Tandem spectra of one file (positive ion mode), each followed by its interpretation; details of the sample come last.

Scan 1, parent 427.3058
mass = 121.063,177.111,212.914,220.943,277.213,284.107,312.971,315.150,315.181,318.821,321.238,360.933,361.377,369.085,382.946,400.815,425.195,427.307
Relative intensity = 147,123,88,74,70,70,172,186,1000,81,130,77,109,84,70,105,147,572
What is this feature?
Composition C24H43O6+; not identified further. This ion alone may not settle the call. Retention time: 8.6 min.
Annotated peaks: 121.063 C8H9O+; 277.213 C18H29O2+; 315.181 C16H27O6+; 321.238 C20H33O3+; 427.307 C24H43O6+ (precursor)

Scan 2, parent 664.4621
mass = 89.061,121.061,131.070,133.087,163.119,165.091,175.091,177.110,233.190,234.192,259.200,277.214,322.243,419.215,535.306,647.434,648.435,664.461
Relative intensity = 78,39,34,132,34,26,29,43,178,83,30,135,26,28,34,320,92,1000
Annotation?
Composition C34H66NO11+; not identified further. Class: Benzene and substituted derivatives. Retention time: 8.7 min.
Annotated peaks: 131.070 C6H11O3+; 165.091 C10H13O2+; 277.214 C18H29O2+; 535.306 C26H47O11+; 647.434 C34H63O11+; 664.461 C34H66NO11+ (precursor)

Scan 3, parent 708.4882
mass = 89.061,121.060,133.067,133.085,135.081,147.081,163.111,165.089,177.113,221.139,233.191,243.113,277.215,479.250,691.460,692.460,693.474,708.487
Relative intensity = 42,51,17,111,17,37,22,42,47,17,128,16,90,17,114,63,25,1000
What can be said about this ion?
Composition C36H70NO12+; not identified further. Retention time: 9.8 min.
Annotated peaks: 89.061 C4H9O2+; 133.085 C6H13O3+; 135.081 C9H11O+; 147.081 C10H11O+; 163.111 C11H15O+; 165.089 C10H13O2+; 177.113 C8H17O4+; 221.139 C10H21O5+; 277.215 C18H29O2+; 479.250 C22H39O11+; 691.460 C36H67O12+; 692.460 C35H66NO12+; 708.487 C36H70NO12+ (precursor)

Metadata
Organism or sample type: Citrus sinensis
Instrument: maXis 4G
Material: leaf
Extract: ethanol (100%)
Data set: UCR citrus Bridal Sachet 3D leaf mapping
